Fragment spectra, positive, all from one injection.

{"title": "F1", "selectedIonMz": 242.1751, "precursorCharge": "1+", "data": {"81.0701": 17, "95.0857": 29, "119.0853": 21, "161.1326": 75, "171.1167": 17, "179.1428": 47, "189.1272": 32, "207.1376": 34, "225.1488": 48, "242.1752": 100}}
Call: Ion C13H24NO3+, likely [M+NH4]+ of C13H20O3; structure open. (p = 0.87). tR 12.3 min. CE 30.
Fragment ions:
81.0701 = C6H9+
95.0857 = C7H11+
119.0853 = C9H11+
161.1326 = C12H17+ loss of CH7NO3
171.1167 = C13H15+ loss of H9NO3
179.1428 = C12H19O+ loss of CH5NO2
189.1272 = C13H17O+ loss of 2 H2O + NH3
207.1376 = C13H19O2+ loss of H2O + NH3
225.1488 = C13H21O3+ loss of NH3
242.1752 = C13H24NO3+ precursor

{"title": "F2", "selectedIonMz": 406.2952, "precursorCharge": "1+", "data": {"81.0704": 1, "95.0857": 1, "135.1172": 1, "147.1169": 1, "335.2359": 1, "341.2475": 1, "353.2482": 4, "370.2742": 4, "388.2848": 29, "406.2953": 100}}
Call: Level 3: related to the [M+H]+ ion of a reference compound, COC(=O)CCC(C)C1CCC2C3CC(=O)C4CC(O)CCC4(C)C3CCC12C, with +N -CH (+0.9952 Da). Ion C24H40NO4+, neutral C24H39NO4. The scaffold is a hypothesis. tR 12.3 min. CE 30.
Fragment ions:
81.0704 = C6H9+
95.0857 = C7H11+
135.1172 = C10H15+
147.1169 = C11H15+
370.2742 = C24H36NO2+ loss of 2 H2O
388.2848 = C24H38NO3+ loss of H2O
406.2953 = C24H40NO4+ precursor

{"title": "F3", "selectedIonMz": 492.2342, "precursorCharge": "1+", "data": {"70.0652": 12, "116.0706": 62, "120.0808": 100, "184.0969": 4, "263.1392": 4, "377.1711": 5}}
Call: Ion C24H34N3O8+, likely [M+H]+ of C24H33N3O8; structure open. (p = 0.99). tR 12.3 min. CE 30.
Fragment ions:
70.0652 = C4H8N+
116.0706 = C5H10NO2+
120.0808 = C8H10N+
184.0969 = C9H14NO3+
377.1711 = C19H25N2O6+

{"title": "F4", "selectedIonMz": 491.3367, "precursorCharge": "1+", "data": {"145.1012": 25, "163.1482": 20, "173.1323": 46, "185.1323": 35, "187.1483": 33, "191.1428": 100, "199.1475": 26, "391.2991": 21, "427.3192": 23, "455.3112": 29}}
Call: Ion C29H47O6+, likely [M+H]+ of C29H46O6; structure open. (p = 0.95). tR 12.3 min. CE 30.
Fragment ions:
145.1012 = C11H13+
163.1482 = C12H19+
173.1323 = C13H17+
185.1323 = C14H17+
187.1483 = C14H19+
191.1428 = C13H19O+
199.1475 = C15H19+
391.2991 = C28H39O+

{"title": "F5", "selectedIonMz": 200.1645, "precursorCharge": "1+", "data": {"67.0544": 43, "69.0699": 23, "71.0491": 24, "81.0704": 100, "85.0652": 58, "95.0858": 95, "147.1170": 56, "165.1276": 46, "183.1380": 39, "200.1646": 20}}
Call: The ion is C11H22NO2+. (p = 0.98). tR 12.4 min. CE 30.
Fragment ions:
67.0544 = C5H7+
69.0699 = C5H9+
71.0491 = C4H7O+
81.0704 = C6H9+
85.0652 = C5H9O+
95.0858 = C7H11+
147.1170 = C11H15+ loss of 2 H2O + NH3
165.1276 = C11H17O+ loss of H2O + NH3
183.1380 = C11H19O2+ loss of NH3
200.1646 = C11H22NO2+ precursor

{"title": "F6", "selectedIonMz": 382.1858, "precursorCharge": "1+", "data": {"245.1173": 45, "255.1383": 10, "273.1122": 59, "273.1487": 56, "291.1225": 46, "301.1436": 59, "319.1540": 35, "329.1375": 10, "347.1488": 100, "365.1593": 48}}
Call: Ion C19H28NO7+, likely [M+NH4]+ of C19H24O7; structure open. (p = 0.98). tR 12.4 min. CE 30.
Fragment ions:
245.1173 = C15H17O3+
255.1383 = C17H19O2+
273.1122 = C16H17O4+
273.1487 = C17H21O3+
291.1225 = C16H19O5+ loss of C3H9NO2
301.1436 = C18H21O4+ loss of CH7NO3
319.1540 = C18H23O5+ loss of CH5NO2
347.1488 = C19H23O6+ loss of H2O + NH3
365.1593 = C19H25O7+ loss of NH3

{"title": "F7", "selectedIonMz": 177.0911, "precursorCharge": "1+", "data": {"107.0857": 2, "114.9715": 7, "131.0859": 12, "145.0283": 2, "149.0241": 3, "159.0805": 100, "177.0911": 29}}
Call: The ion is C11H13O2+. (p = 1.00). tR 12.4 min. CE 30.
Fragment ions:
131.0859 = C10H11+ loss of CH2O2
159.0805 = C11H11O+ loss of H2O
177.0911 = C11H13O2+ precursor

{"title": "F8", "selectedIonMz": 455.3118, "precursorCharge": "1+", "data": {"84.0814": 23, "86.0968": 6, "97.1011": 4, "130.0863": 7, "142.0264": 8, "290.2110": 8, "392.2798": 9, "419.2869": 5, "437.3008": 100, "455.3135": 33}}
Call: Ion C24H43N2O6+, likely [M+H]+ of C24H42N2O6; structure open. (p = 0.71). tR 12.4 min. CE 30.
Fragment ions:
84.0814 = C5H10N+
86.0968 = C5H12N+
97.1011 = C7H13+
130.0863 = C6H12NO2+
290.2110 = C18H28NO2+
392.2798 = C23H38NO4+ loss of CH5NO2
437.3008 = C24H41N2O5+ loss of H2O
455.3135 = C24H43N2O6+ precursor

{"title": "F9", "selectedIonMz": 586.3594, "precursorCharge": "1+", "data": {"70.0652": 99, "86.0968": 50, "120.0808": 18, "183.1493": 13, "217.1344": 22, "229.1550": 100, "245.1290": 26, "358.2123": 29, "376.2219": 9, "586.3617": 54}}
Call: Ion C31H48N5O6+, likely [M+H]+ of C31H47N5O6; structure open. Class: Polypeptides. (p = 0.98). tR 12.4 min. CE 30.
Fragment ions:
70.0652 = C4H8N+
86.0968 = C5H12N+
120.0808 = C8H10N+
183.1493 = C10H19N2O+
217.1344 = C13H17N2O+
229.1550 = C11H21N2O3+
245.1290 = C14H17N2O2+
358.2123 = C20H28N3O3+
586.3617 = C31H48N5O6+ precursor

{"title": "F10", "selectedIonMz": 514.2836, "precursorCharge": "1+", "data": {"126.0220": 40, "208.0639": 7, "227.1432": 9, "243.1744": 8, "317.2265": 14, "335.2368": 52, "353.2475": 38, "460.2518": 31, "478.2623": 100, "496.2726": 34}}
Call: The ion is C26H44NO7S+. Class: Steroids and steroid derivatives. (p = 1.00). tR 12.4 min. CE 30.
Fragment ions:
126.0220 = C2H8NO3S+
208.0639 = C7H14NO4S+
227.1432 = C16H19O+
243.1744 = C17H23O+
317.2265 = C24H29+
335.2368 = C24H31O+
353.2475 = C24H33O2+
460.2518 = C26H38NO4S+ loss of 3 H2O
478.2623 = C26H40NO5S+ loss of 2 H2O
496.2726 = C26H42NO6S+ loss of H2O

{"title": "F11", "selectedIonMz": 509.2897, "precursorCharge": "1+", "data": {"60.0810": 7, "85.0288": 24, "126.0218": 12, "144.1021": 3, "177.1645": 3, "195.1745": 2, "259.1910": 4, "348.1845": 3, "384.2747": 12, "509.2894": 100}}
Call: Ion C23H45N2O8S+, likely [M+H]+ of C23H44N2O8S; structure open. (p = 0.96). tR 12.4 min. CE 30.
Ranked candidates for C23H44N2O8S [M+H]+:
C[N+](C)(C)CC(CC(=O)[O-])OC(=O)CCCCCCCCCCCCC(=O)NCCS(=O)(=O)O (in silico) 0.22
something else 0.78
Fragment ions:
60.0810 = C3H10N+
85.0288 = C4H5O2+
126.0218 = C2H8NO3S+
144.1021 = C7H14NO2+
177.1645 = C13H21+
195.1745 = C13H23O+
259.1910 = C14H27O4+
348.1845 = C16H30NO5S+
384.2747 = C21H38NO5+
509.2894 = C23H45N2O8S+ precursor

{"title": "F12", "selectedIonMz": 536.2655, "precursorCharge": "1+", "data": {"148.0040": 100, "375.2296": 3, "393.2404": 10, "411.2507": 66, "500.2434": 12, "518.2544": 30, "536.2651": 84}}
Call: [M+Na]+ of C26H43NO7S; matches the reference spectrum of C1(=O)CCC2(C)C(C1)CC(O)C1C2CC(O)C2(C)C(C(C)CCC(=O)NCCS(=O)(=O)O)CCC12. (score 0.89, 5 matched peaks). tR 12.5 min. CE 30.
Fragment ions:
411.2507 = C24H36NaO4+
536.2651 = C26H43NNaO7S+ precursor

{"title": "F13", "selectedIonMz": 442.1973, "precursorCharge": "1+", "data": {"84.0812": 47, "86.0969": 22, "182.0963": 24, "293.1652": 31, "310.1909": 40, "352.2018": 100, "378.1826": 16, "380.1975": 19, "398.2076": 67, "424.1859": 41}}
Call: Ion C23H28N3O6+, likely [M+H]+ of C23H27N3O6; structure open. (p = 0.99). tR 12.5 min. CE 30.
Fragment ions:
84.0812 = C5H10N+
86.0969 = C5H12N+
182.0963 = C13H12N+
293.1652 = C19H21N2O+
310.1909 = C19H24N3O+
352.2018 = C21H26N3O2+ loss of C2H2O4
378.1826 = C22H24N3O3+ loss of CH2O2 + H2O
380.1975 = C22H26N3O3+ loss of CH2O3
398.2076 = C22H28N3O4+ loss of CO2
424.1859 = C23H26N3O5+ loss of H2O

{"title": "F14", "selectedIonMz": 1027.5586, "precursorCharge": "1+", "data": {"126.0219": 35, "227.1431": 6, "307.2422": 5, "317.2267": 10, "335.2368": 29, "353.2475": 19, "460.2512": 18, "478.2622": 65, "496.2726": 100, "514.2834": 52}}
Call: The ion is C52H87N2O14S2+. Class: Steroids and steroid derivatives. (p = 0.97). tR 12.5 min. CE 30.
Fragment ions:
126.0219 = C2H8NO3S+
227.1431 = C16H19O+
460.2512 = C26H38NO4S+
478.2622 = C26H40NO5S+
496.2726 = C26H42NO6S+
514.2834 = C26H44NO7S+

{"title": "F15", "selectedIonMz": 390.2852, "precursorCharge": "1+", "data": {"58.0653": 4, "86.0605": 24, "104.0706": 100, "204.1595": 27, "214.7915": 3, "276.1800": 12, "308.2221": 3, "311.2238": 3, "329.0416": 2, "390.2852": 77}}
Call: Level 4: C20H40NO6+. tR 12.5 min. CE 30.
Fragment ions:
58.0653 = C3H8N+
86.0605 = C4H8NO+
104.0706 = C4H10NO2+
204.1595 = C10H22NO3+
276.1800 = C13H26NO5+
390.2852 = C20H40NO6+ precursor

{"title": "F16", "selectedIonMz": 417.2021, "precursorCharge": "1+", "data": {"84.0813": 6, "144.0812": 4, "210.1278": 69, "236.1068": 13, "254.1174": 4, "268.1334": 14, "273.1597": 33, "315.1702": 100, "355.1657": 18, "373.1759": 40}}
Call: The ion is C22H29N2O6+. (p = 0.94). tR 12.5 min. CE 30.
Fragment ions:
84.0813 = C5H10N+
144.0812 = C10H10N+
210.1278 = C15H16N+
236.1068 = C16H14NO+
254.1174 = C16H16NO2+
268.1334 = C17H18NO2+
273.1597 = C16H21N2O2+
315.1702 = C18H23N2O3+
355.1657 = C20H23N2O4+ loss of C2H6O2
373.1759 = C20H25N2O5+ loss of C2H4O

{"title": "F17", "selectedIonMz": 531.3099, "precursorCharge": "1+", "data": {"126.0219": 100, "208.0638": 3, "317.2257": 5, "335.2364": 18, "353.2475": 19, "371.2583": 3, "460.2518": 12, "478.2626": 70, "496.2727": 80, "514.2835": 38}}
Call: Ion C26H47N2O7S+, likely [M+NH4]+ of C26H43NO7S; structure open. (p = 0.95). tR 12.5 min. CE 30.
Ranked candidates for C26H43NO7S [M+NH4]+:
CC(CCC(=O)NCCS(=O)(=O)O)C1CCC2C3C(=O)C(O)C4CC(O)CCC4(C)C3CCC12C (in silico) 0.14
7-oxo-taurodeoxycholate, CC(CCC(=O)NCCS(=O)(=O)O)C1CCC2C3C(=O)CC4CC(O)CCC4(C)C3CC(O)C12C 0.14
something else 0.72
Fragment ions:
126.0219 = C2H8NO3S+
460.2518 = C26H38NO4S+ loss of H9NO3
478.2626 = C26H40NO5S+ loss of 2 H2O + NH3
496.2727 = C26H42NO6S+ loss of H2O + NH3
514.2835 = C26H44NO7S+ loss of NH3

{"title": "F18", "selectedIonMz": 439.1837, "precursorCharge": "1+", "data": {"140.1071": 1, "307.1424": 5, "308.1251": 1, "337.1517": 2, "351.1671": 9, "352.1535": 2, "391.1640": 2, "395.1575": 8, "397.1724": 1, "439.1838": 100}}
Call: The ion is C22H28N2NaO6+. Another ion of the same compound would help confirm this. (p = 0.92). tR 12.5 min. CE 30.
Fragment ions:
140.1071 = C8H14NO+
307.1424 = C17H20N2NaO2+
308.1251 = C17H19NNaO3+
337.1517 = C18H22N2NaO3+
351.1671 = C19H24N2NaO3+ loss of C3H4O3
352.1535 = C21H22NO4+ loss of CH6NNaO2
391.1640 = C21H24N2NaO4+ loss of CH4O2
395.1575 = C20H24N2NaO5+ loss of C2H4O
397.1724 = C20H26N2NaO5+ loss of C2H2O
439.1838 = C22H28N2NaO6+ precursor

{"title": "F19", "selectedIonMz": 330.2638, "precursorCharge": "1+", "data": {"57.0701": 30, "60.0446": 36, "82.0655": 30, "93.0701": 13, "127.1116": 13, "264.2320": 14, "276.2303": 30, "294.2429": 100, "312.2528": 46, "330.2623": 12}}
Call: Ion C18H36NO4+, likely [M+H]+ of C18H35NO4; structure open. (p = 0.97). tR 12.5 min. CE 30.
Fragment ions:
57.0701 = C4H9+
60.0446 = C2H6NO+
82.0655 = C5H8N+
93.0701 = C7H9+
127.1116 = C8H15O+
264.2320 = C17H30NO+ loss of CH6O3
294.2429 = C18H32NO2+ loss of 2 H2O
312.2528 = C18H34NO3+ loss of H2O
330.2623 = C18H36NO4+ precursor

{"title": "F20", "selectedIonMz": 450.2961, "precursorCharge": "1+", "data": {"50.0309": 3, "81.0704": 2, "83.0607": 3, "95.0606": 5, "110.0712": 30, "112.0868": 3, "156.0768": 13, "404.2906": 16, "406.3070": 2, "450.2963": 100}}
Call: Ion C24H40N3O5+, likely [M+H]+ of C24H39N3O5; structure open. (p = 0.76). tR 12.5 min. CE 30.
Fragment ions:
81.0704 = C6H9+
83.0607 = C4H7N2+
95.0606 = C5H7N2+
110.0712 = C5H8N3+
112.0868 = C5H10N3+
156.0768 = C6H10N3O2+
404.2906 = C23H38N3O3+ loss of CH2O2
406.3070 = C23H40N3O3+ loss of CO2
450.2963 = C24H40N3O5+ precursor

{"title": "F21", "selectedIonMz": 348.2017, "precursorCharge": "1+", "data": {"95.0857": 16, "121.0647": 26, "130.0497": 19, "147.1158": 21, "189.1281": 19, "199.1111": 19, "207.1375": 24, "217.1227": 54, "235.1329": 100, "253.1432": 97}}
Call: Best ion formula, uncertain: C16H30NO7+. (p = 0.88). tR 12.5 min. CE 30.
Fragment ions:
95.0857 = C7H11+
121.0647 = C8H9O+
189.1281 = C13H17O+
199.1111 = C14H15O+
207.1375 = C13H19O2+
217.1227 = C14H17O2+
235.1329 = C14H19O3+
253.1432 = C14H21O4+ loss of C2H9NO3

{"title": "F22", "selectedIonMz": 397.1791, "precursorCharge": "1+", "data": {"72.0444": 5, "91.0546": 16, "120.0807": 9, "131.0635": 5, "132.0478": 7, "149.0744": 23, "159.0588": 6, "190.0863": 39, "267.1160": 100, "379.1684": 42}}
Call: Ion C19H29N2O5S+, likely [M+H]+ of C19H28N2O5S; structure open. (p = 0.98). tR 12.5 min. CE 30.
Ranked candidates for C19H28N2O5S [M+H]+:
CC(C)(CO)C(O)C(=O)NCCC(=O)NCCSC(=O)Cc1ccccc1 (in silico) 0.24
something else 0.76
Fragment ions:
72.0444 = C3H6NO+
91.0546 = C7H7+
120.0807 = C8H10N+
131.0635 = C5H11N2S+
132.0478 = C5H10NOS+
149.0744 = C5H13N2OS+
159.0588 = C6H11N2OS+
190.0863 = C11H12NO2+
267.1160 = C13H19N2O2S+
379.1684 = C19H27N2O4S+ loss of H2O

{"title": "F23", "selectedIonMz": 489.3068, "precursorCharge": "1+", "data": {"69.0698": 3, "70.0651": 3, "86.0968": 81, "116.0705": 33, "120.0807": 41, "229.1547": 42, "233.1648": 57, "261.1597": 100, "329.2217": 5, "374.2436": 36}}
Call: Ion C26H41N4O5+, likely [M+H]+ of C26H40N4O5; structure open. (p = 0.99). tR 12.5 min. CE 30.
Ranked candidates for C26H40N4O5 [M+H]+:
CCC(C)C(N)C(=O)NC(Cc1ccccc1)C(=O)NC(C(=O)N1CCCC1C(=O)O)C(C)CC (in silico) 0.09
CCC(C)C(N)C(=O)NC(Cc1ccccc1)C(=O)NC(CC(C)C)C(=O)N1CCCC1C(=O)O (in silico) 0.03
CCC(C)C(NC(=O)C(Cc1ccccc1)NC(=O)C(N)CC(C)C)C(=O)N1CCCC1C(=O)O (in silico) 0.03
something else 0.85
Fragment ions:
86.0968 = C5H12N+
116.0705 = C5H10NO2+
120.0807 = C8H10N+
229.1547 = C11H21N2O3+
233.1648 = C14H21N2O+
261.1597 = C15H21N2O2+
329.2217 = C20H29N2O2+
374.2436 = C21H32N3O3+

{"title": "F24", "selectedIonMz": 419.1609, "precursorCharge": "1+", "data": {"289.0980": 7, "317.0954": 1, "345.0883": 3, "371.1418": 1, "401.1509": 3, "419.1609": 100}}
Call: Ion C19H28N2NaO5S+, likely [M+Na]+ of C19H28N2O5S; structure open. (p = 0.96). tR 12.5 min. CE 30.
Ranked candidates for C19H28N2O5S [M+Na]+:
CC(C)(CO)C(O)C(=O)NCCC(=O)NCCSC(=O)Cc1ccccc1 (in silico) 0.21
something else 0.79
Fragment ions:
289.0980 = C13H18N2NaO2S+
317.0954 = C16H17N2O3S+
345.0883 = C15H18N2NaO4S+ loss of C4H10O
401.1509 = C19H26N2NaO4S+ loss of H2O
419.1609 = C19H28N2NaO5S+ precursor

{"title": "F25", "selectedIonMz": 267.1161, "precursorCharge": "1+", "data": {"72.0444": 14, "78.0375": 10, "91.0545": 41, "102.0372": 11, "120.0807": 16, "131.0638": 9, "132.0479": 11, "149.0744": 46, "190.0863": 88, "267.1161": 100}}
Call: The ion is C13H19N2O2S+. (p = 1.00). tR 12.5 min. CE 30.
Fragment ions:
72.0444 = C3H6NO+
78.0375 = C2H8NS+
91.0545 = C7H7+
102.0372 = C4H8NS+
120.0807 = C8H10N+
131.0638 = C5H11N2S+
132.0479 = C5H10NOS+
149.0744 = C5H13N2OS+
190.0863 = C11H12NO2+ loss of C2H7NS
267.1161 = C13H19N2O2S+ precursor

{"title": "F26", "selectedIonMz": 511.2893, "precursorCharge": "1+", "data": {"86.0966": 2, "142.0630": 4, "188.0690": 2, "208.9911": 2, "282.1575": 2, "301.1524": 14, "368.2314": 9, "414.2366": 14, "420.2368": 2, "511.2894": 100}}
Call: Ion C26H40N4NaO5+, likely [M+Na]+ of C26H40N4O5; structure open. (p = 1.00). tR 12.6 min. CE 30.
Fragment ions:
86.0966 = C5H12N+
142.0630 = C8H9NNa+
188.0690 = C9H11NNaO2+
208.9911 = C4H2N4NaO5+
282.1575 = C15H21N3NaO+
301.1524 = C15H22N2NaO3+
368.2314 = C20H31N3NaO2+
414.2366 = C21H33N3NaO4+ loss of C5H7NO
420.2368 = C21H32N4O5+•
511.2894 = C26H40N4NaO5+ precursor

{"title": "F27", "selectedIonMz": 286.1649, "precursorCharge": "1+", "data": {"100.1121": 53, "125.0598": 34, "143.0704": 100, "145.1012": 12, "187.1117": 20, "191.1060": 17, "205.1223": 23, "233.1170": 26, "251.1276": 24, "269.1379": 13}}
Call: The ion is C14H24NO5+. (p = 1.00). tR 12.6 min. CE 30.
Fragment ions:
125.0598 = C7H9O2+
143.0704 = C7H11O3+
145.1012 = C11H13+
187.1117 = C13H15O+ loss of CH9NO4
191.1060 = C12H15O2+ loss of C2H9NO3
205.1223 = C13H17O2+ loss of CH7NO3
233.1170 = C14H17O3+ loss of 2 H2O + NH3
251.1276 = C14H19O4+ loss of H2O + NH3
269.1379 = C14H21O5+ loss of NH3

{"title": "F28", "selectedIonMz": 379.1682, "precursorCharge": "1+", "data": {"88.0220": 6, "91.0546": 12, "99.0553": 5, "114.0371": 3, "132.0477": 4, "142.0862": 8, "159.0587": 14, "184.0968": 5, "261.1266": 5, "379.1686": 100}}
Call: The ion is C19H27N2O4S+. (p = 0.91). tR 12.6 min. CE 30.
Ranked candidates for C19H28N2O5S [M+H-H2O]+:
CC(C)(CO)C(O)C(=O)NCCC(=O)NCCSC(=O)Cc1ccccc1 (in silico) 0.13
something else 0.87
Fragment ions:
88.0220 = C3H6NS+
91.0546 = C7H7+
99.0553 = C4H7N2O+
114.0371 = C5H8NS+
132.0477 = C5H10NOS+
142.0862 = C7H12NO2+
159.0587 = C6H11N2OS+
184.0968 = C9H14NO3+
261.1266 = C11H21N2O3S+
379.1686 = C19H27N2O4S+ precursor

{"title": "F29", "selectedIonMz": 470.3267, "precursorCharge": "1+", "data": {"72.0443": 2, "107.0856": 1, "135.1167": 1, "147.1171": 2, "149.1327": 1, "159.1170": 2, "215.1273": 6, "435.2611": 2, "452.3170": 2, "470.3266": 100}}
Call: Best ion formula, uncertain: C29H44NO4+. (p = 0.83). tR 12.6 min. CE 30.
Fragment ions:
72.0443 = C3H6NO+
107.0856 = C8H11+
135.1167 = C10H15+
147.1171 = C11H15+
149.1327 = C11H17+
159.1170 = C12H15+
215.1273 = C11H19O4+
452.3170 = C29H42NO3+ loss of H2O
470.3266 = C29H44NO4+ precursor

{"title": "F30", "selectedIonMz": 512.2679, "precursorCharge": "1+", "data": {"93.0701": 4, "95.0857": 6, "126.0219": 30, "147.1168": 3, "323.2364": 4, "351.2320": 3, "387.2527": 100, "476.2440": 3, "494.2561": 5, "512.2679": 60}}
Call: Level 3: related to the [M+H-2H2O]+ ion of taurohyocholic acid, CC(CCC(=O)NCCS(=O)(=O)O)C1CCC2C3C(O)C(O)C4CC(O)CCC4(C)C3CCC12C, with +O2 (+31.9898 Da). That gives C26H42NO7S+. The formula is firmer than the structure. tR 12.6 min. CE 30.
Fragment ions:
93.0701 = C7H9+
95.0857 = C7H11+
126.0219 = C2H8NO3S+
147.1168 = C11H15+
351.2320 = C24H31O2+
387.2527 = C24H35O4+
494.2561 = C26H40NO6S+ loss of H2O
512.2679 = C26H42NO7S+ precursor

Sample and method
Mass spectrometer: Thermo Q Exactive Orbitrap
Run type: pooled QC
Sample: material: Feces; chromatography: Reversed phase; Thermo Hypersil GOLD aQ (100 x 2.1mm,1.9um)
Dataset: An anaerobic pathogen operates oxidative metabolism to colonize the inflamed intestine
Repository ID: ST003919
